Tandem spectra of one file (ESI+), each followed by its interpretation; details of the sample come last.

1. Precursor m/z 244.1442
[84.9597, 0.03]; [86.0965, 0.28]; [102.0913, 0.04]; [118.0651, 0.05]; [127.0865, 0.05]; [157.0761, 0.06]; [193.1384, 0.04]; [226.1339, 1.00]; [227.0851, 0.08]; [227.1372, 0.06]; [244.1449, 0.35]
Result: Likely formula C14H17N3O ([M+H]+, ion C14H18N3O+). Confidence 0.86. Observed at 2.3 min.
Structure candidates for C14H17N3O [M+H]+, most likely first: OC(C1=NCCCCN1)c1c[nH]c2ccccc12 (in silico) 13%; none of these 87%
Annotated peaks: m/z 244.1449 precursor; m/z 226.1339 C14H16N3+ (loss of H2O); m/z 157.0761 C10H9N2+ (loss of C4H9NO); m/z 127.0865 C6H11N2O+; m/z 118.0651 C8H8N+; m/z 86.0965 C5H12N+

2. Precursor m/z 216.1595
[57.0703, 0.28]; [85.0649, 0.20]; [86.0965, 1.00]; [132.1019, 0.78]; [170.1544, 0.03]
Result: Level 3: related to the [M+H]+ ion of Leu-C7:0, CCCCCCC(=O)NC(CC(C)C)C(=O)O, with -C2H4 (-28.0313 Da). That gives C11H21NO3 ([M+H]+). Observed at 3.8 min.
Annotated peaks: m/z 170.1544 C10H20NO+ (loss of CH2O2); m/z 132.1019 C6H14NO2+ (loss of C5H8O); m/z 86.0965 C5H12N+; m/z 85.0649 C5H9O+; m/z 57.0703 C4H9+

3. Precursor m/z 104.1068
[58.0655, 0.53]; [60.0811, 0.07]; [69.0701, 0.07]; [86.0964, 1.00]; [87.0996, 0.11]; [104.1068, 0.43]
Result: Composition C5H14NO+; not identified further. Confidence 1.00. Observed at 0.3 min.
Annotated peaks: m/z 104.1068 precursor; m/z 86.0964 C5H12N+ (loss of H2O); m/z 69.0701 C5H9+ (loss of H2O + NH3); m/z 60.0811 C3H10N+ (loss of C2H4O); m/z 58.0655 C3H8N+ (loss of C2H6O)

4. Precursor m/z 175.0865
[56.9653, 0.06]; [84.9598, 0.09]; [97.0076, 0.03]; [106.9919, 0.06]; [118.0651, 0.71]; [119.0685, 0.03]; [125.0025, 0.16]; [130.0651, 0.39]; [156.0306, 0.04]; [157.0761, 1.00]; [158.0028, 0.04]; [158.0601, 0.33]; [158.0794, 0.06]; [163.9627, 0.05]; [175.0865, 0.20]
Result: Likely formula C10H10N2O ([M+H]+, ion C10H11N2O+). Confidence 0.97. Observed at 1.2 min.
Structure candidates for C10H10N2O [M+H]+, most likely first: 2-amino-1-(1H-indol-3-yl)ethanone, NCC(=O)c1c[nH]c2ccccc12 33%; none of these 67%
Annotated peaks: m/z 175.0865 precursor; m/z 158.0601 C10H8NO+ (loss of NH3); m/z 157.0761 C10H9N2+ (loss of H2O); m/z 130.0651 C9H8N+ (loss of CH3NO); m/z 118.0651 C8H8N+ (loss of C2H3NO)

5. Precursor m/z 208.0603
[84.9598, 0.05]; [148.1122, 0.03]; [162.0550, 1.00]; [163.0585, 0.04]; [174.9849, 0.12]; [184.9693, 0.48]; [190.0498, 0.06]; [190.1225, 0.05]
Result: Likely formula C10H9NO4 ([M+H]+, ion C10H10NO4+). Confidence 0.95. Observed at 1.3 min.
Structure candidates for C10H9NO4 [M+H]+, most likely first: 2-(6-hydroxy-2-oxo-1,3-dihydroindol-3-yl)acetic acid, O=C(O)CC1C(=O)Nc2cc(O)ccc21 15%; 2-(5-hydroxy-2-oxo-1,3-dihydroindol-3-yl)acetic acid, O=C(O)CC1C(=O)Nc2ccc(O)cc21 (in silico) 7%; 2-(7-hydroxy-2-oxo-1,3-dihydroindol-3-yl)acetic acid, O=C(O)CC1C(=O)Nc2c(O)cccc21 4%; none of these 74%
Annotated peaks: m/z 190.0498 C10H8NO3+ (loss of H2O); m/z 162.0550 C9H8NO2+ (loss of CH2O2)

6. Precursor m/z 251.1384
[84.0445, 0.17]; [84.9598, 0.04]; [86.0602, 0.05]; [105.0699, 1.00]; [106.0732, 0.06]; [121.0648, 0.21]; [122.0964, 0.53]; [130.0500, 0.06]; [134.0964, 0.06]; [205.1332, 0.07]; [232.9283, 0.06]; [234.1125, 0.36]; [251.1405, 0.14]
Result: Likely formula C13H18N2O3 ([M+H]+, ion C13H19N2O3+). Likely class: Carboxylic acids and derivatives. Confidence 0.96. Observed at 1.9 min.
Structure candidates for C13H18N2O3 [M+H]+, most likely first: 2-amino-5-oxo-5-(2-phenylethylamino)pentanoic acid, NC(CCC(=O)NCCc1ccccc1)C(=O)O (in silico) 23%; none of these 77%
Annotated peaks: m/z 251.1405 precursor; m/z 234.1125 C13H16NO3+ (loss of NH3); m/z 205.1332 C12H17N2O+ (loss of CH2O2); m/z 134.0964 C9H12N+; m/z 130.0500 C5H8NO3+; m/z 122.0964 C8H12N+; m/z 121.0648 C8H9O+; m/z 105.0699 C8H9+; m/z 86.0602 C4H8NO+; m/z 84.0445 C4H6NO+

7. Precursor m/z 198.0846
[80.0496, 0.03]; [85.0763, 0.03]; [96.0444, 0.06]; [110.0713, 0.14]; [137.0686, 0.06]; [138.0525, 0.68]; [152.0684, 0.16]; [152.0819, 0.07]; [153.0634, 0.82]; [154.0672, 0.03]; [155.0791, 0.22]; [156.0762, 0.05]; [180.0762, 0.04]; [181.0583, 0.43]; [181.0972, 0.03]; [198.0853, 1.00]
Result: Level 3: C6H13N3O3 | [M+Na]+ | Citrulline or isomer | NC(=O)NCCCC(N)C(=O)O. Compound class: Organic acids and derivatives / Carboxylic acids and derivatives. Observed at 0.3 min.
Annotated peaks: m/z 198.0853 precursor; m/z 181.0583 C6H10N2NaO3+ (loss of NH3); m/z 155.0791 C5H12N2NaO2+ (loss of HNCO); m/z 153.0634 C5H10N2NaO2+ (loss of CH3NO); m/z 138.0525 C5H9NNaO2+ (loss of CH4N2O); m/z 137.0686 C5H10N2NaO+ (loss of CH3NO2)

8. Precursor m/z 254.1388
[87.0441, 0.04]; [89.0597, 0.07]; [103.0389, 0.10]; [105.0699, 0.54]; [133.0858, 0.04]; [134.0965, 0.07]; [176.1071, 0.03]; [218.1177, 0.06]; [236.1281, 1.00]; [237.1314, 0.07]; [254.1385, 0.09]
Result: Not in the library, but it fragments like a known compound (OCC(O)C(O)C(O)CNCCc1ccccc1) offset by -2.0157 = -H2. So [M+H]+ of C13H19NO4. Probably two fewer hydrogens (one more ring or double bond); the site is not known. Treat the relationship as a lead only. Observed at 1.0 min.
Annotated peaks: m/z 254.1385 precursor; m/z 236.1281 C13H18NO3+ (loss of H2O); m/z 218.1177 C13H16NO2+ (loss of 2 H2O); m/z 134.0965 C9H12N+; m/z 105.0699 C8H9+

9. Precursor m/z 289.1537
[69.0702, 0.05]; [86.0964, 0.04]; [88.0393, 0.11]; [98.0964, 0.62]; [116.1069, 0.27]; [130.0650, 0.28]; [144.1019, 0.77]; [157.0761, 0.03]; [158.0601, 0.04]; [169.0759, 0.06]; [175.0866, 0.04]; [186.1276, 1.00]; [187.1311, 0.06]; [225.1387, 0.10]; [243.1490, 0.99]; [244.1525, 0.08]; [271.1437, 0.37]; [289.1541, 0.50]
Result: Likely formula C16H20N2O3 ([M+H]+, ion C16H21N2O3+). Confidence 1.00. Observed at 3.1 min.
Structure candidates for C16H20N2O3 [M+H]+, most likely first: CCC(C)C(NCC(=O)c1c[nH]c2ccccc12)C(=O)O (in silico) 15%; none of these 85%
Annotated peaks: m/z 289.1541 precursor; m/z 271.1437 C16H19N2O2+ (loss of H2O); m/z 243.1490 C15H19N2O+ (loss of CH2O2); m/z 225.1387 C15H17N2+ (loss of CH2O2 + H2O); m/z 186.1276 C13H16N+; m/z 169.0759 C11H9N2+; m/z 158.0601 C10H8NO+; m/z 144.1019 C7H14NO2+; m/z 130.0650 C9H8N+; m/z 116.1069 C6H14NO+; m/z 98.0964 C6H12N+; m/z 88.0393 C3H6NO2+; m/z 69.0702 C5H9+

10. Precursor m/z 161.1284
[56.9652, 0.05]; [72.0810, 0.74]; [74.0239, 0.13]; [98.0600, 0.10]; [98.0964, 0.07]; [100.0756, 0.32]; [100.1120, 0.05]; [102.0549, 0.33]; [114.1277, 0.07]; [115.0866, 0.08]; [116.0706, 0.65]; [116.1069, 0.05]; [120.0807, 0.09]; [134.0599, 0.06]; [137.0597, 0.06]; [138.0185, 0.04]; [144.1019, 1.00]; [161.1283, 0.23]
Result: Composition C7H17N2O2+; not identified further. Confidence 1.00. Observed at 0.5 min.
Annotated peaks: m/z 161.1283 precursor; m/z 144.1019 C7H14NO2+ (loss of NH3); m/z 116.1069 C6H14NO+ (loss of CH3NO); m/z 116.0706 C5H10NO2+ (loss of C2H7N); m/z 115.0866 C5H11N2O+ (loss of C2H6O); m/z 102.0549 C4H8NO2+ (loss of C3H9N); m/z 100.1120 C6H14N+ (loss of CH3NO2); m/z 100.0756 C5H10NO+ (loss of C2H7NO); m/z 98.0964 C6H12N+ (loss of CH5NO2); m/z 98.0600 C5H8NO+ (loss of C2H9NO); m/z 74.0239 C2H4NO2+ (loss of C5H13N); m/z 72.0810 C4H10N+ (loss of C3H7NO2)

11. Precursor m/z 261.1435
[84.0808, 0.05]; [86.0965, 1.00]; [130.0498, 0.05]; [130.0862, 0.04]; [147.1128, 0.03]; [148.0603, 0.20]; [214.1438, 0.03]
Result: [M+H]+, C11H20N2O5, CC(C)CC(N)C(=O)NC(CCC(=O)O)C(=O)O, Leu-Glu [level 2] A positional isomer or stereoisomer could give the same spectrum. Class: Organic acids and derivatives / Carboxylic acids and derivatives. Observed at 0.4 min.
Annotated peaks: m/z 148.0603 C5H10NO4+; m/z 147.1128 C6H15N2O2+; m/z 130.0862 C6H12NO2+; m/z 130.0498 C5H8NO3+; m/z 86.0965 C5H12N+; m/z 84.0808 C5H10N+

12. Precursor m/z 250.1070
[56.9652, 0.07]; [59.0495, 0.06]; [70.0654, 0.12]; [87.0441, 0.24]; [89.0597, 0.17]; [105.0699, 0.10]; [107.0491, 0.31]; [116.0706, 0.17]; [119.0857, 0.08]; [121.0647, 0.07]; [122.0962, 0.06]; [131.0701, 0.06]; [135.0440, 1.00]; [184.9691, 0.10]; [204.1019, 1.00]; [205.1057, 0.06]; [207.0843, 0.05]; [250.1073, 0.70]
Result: Likely formula C13H15NO4 ([M+H]+, ion C13H16NO4+). Likely class: Carboxylic acids and derivatives. Confidence 0.92. Observed at 3.3 min.
Structure candidates for C13H15NO4 [M+H]+, most likely first: 1-[(S)-carboxy(phenyl)methyl]pyrrolidine-2-carboxylic acid, O=C(O)C1CCCN1C(C(=O)O)c1ccccc1 44%; none of these 56%
Annotated peaks: m/z 250.1073 precursor; m/z 204.1019 C12H14NO2+ (loss of CH2O2); m/z 135.0440 C8H7O2+; m/z 131.0701 C6H11O3+; m/z 122.0962 C8H12N+; m/z 121.0647 C8H9O+; m/z 119.0857 C9H11+; m/z 116.0706 C5H10NO2+; m/z 107.0491 C7H7O+; m/z 105.0699 C8H9+; m/z 89.0597 C4H9O2+; m/z 87.0441 C4H7O2+; m/z 70.0654 C4H8N+; m/z 59.0495 C3H7O+

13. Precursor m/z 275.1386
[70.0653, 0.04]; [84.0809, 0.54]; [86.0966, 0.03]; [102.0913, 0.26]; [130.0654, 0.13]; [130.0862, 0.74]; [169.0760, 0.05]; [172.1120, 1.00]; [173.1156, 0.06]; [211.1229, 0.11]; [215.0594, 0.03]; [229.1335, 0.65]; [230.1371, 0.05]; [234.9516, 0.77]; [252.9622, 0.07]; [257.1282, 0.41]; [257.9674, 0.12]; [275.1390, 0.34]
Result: Likely formula C15H18N2O3 ([M+H]+, ion C15H19N2O3+). Confidence 0.96. Observed at 2.7 min.
Structure candidates for C15H18N2O3 [M+H]+, most likely first: CC(C)C(NCC(=O)c1c[nH]c2ccccc12)C(=O)O (in silico) 12%; none of these 88%
Annotated peaks: m/z 275.1390 precursor; m/z 257.1282 C15H17N2O2+ (loss of H2O); m/z 229.1335 C14H17N2O+ (loss of CH2O2); m/z 211.1229 C14H15N2+ (loss of CH2O2 + H2O); m/z 172.1120 C12H14N+; m/z 169.0760 C11H9N2+; m/z 130.0862 C6H12NO2+; m/z 130.0654 C9H8N+; m/z 102.0913 C5H12NO+; m/z 84.0809 C5H10N+

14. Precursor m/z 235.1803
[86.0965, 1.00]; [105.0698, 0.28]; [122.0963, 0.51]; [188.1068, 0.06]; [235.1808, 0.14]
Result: Likely formula C14H22N2O ([M+H]+, ion C14H23N2O+). Likely class: Carboxylic acids and derivatives. Confidence 0.97. Observed at 3.4 min.
Annotated peaks: m/z 235.1808 precursor; m/z 122.0963 C8H12N+; m/z 105.0698 C8H9+; m/z 86.0965 C5H12N+

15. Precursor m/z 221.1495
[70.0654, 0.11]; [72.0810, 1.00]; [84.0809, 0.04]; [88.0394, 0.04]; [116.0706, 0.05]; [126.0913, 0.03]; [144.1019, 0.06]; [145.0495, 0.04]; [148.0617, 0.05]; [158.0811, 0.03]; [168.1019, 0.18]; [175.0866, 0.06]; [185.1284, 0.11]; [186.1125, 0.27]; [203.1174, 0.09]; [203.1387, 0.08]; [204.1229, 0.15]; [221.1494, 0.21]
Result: Likely formula C9H20N2O4 ([M+H]+, ion C9H21N2O4+). Likely class: Organooxygen compounds. Confidence 0.97. Observed at 0.4 min.
Structure candidates for C9H20N2O4 [M+H]+, most likely first: NCCCCNCC(=O)C(O)C(O)CO (in silico) 18%; 2-(4-aminobutylamino)oxane-3,4,5-triol, NCCCCNC1OCC(O)C(O)C1O 7%; none of these 75%
Annotated peaks: m/z 221.1494 precursor; m/z 204.1229 C9H18NO4+ (loss of NH3); m/z 203.1387 C9H19N2O3+ (loss of H2O); m/z 186.1125 C9H16NO3+ (loss of H2O + NH3); m/z 185.1284 C9H17N2O2+ (loss of 2 H2O); m/z 168.1019 C9H14NO2+ (loss of 2 H2O + NH3); m/z 144.1019 C7H14NO2+ (loss of C2H7NO2); m/z 116.0706 C5H10NO2+; m/z 84.0809 C5H10N+; m/z 72.0810 C4H10N+; m/z 70.0654 C4H8N+

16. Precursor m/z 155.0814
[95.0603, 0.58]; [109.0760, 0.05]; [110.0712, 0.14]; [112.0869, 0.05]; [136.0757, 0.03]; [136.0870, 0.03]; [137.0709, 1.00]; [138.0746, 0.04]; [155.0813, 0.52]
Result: Composition C7H11N2O2+; not identified further. Confidence 1.00. Observed at 0.3 min.
Annotated peaks: m/z 155.0813 precursor; m/z 137.0709 C7H9N2O+ (loss of H2O); m/z 109.0760 C6H9N2+ (loss of CH2O2); m/z 95.0603 C5H7N2+ (loss of C2H4O2)

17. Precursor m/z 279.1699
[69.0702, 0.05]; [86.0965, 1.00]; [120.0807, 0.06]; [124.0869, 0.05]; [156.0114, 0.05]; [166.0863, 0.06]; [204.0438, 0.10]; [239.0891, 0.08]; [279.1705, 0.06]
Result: Likely formula C15H22N2O3 ([M+H]+, ion C15H23N2O3+). Likely class: Carboxylic acids and derivatives. Confidence 0.96. Observed at 2.7 min.
Structure candidates for C15H22N2O3 [M+H]+, most likely first: H-Ile-Phe, CCC(C)C(N)C(=O)NC(Cc1ccccc1)C(=O)O 16%; H-Leu-Phe-OH, CC(C)CC(N)C(=O)NC(Cc1ccccc1)C(=O)O 12%; none of these 72%
Annotated peaks: m/z 279.1705 precursor; m/z 166.0863 C9H12NO2+; m/z 120.0807 C8H10N+; m/z 86.0965 C5H12N+; m/z 69.0702 C5H9+

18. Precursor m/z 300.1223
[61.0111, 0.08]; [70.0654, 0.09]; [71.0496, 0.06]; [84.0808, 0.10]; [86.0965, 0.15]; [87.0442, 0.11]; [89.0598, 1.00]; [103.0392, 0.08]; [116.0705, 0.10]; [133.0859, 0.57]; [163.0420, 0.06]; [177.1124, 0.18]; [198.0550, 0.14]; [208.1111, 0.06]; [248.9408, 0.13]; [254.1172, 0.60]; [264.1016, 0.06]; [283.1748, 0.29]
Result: Best ion formula, uncertain: C17H18NO4+. Confidence 0.63. Observed at 1.0 min.
Annotated peaks: m/z 264.1016 C17H14NO2+ (loss of 2 H2O); m/z 254.1172 C16H16NO2+ (loss of CH2O2); m/z 208.1111 C15H14N+ (loss of C2H4O4); m/z 198.0550 C12H8NO2+; m/z 116.0705 C5H10NO2+; m/z 103.0392 C4H7O3+; m/z 87.0442 C4H7O2+; m/z 86.0965 C5H12N+; m/z 84.0808 C5H10N+; m/z 71.0496 C4H7O+; m/z 70.0654 C4H8N+

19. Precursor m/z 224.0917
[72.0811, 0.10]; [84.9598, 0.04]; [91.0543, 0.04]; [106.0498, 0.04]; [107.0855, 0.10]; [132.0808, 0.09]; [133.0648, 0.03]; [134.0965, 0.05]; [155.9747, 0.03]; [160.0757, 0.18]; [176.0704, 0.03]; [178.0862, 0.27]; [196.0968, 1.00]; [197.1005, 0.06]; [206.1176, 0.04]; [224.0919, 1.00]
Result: Likely formula C11H13NO4 ([M+H]+, ion C11H14NO4+). Confidence 0.84. Observed at 1.5 min.
Annotated peaks: m/z 224.0919 precursor; m/z 196.0968 C10H14NO3+ (loss of CO); m/z 178.0862 C10H12NO2+ (loss of CH2O2); m/z 160.0757 C10H10NO+ (loss of CH2O2 + H2O); m/z 134.0965 C9H12N+ (loss of C2H2O4); m/z 132.0808 C9H10N+ (loss of C2H4O4); m/z 107.0855 C8H11+; m/z 72.0811 C4H10N+

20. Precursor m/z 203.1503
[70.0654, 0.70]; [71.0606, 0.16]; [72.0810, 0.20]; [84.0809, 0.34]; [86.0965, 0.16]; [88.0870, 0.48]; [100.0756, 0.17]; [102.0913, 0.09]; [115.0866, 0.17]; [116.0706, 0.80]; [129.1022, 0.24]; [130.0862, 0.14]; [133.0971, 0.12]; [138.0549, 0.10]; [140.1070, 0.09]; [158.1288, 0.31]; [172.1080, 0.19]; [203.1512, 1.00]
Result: Likely formula C8H18N4O2 ([M+H]+, ion C8H19N4O2+). Likely class: Carboxylic acids and derivatives. Confidence 0.95. Observed at 0.3 min.
Structure candidates for C8H18N4O2 [M+H]+, most likely first: Symmetric dimethylarginine, CN=C(NC)NCCCC(N)C(=O)O 20%; none of these 80%
Annotated peaks: m/z 203.1512 precursor; m/z 172.1080 C7H14N3O2+ (loss of CH5N); m/z 158.1288 C7H16N3O+ (loss of CH3NO); m/z 130.0862 C6H12NO2+ (loss of C2H7N3); m/z 129.1022 C6H13N2O+ (loss of C2H6N2O); m/z 116.0706 C5H10NO2+ (loss of C3H9N3); m/z 115.0866 C5H11N2O+ (loss of C3H8N2O); m/z 102.0913 C5H12NO+; m/z 100.0756 C5H10NO+; m/z 88.0870 C3H10N3+; m/z 86.0965 C5H12N+; m/z 84.0809 C5H10N+; m/z 72.0810 C4H10N+; m/z 71.0606 C3H7N2+; m/z 70.0654 C4H8N+

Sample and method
Sample origin: Homo sapiens
MS platform: Q Exactive
Study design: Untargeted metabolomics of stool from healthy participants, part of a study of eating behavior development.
Run details: extract: ethanol-water (9:1); method: C18 RP-UHPLC, Q Exactive, positive mode; material: stool; clinical group: healthy
Title: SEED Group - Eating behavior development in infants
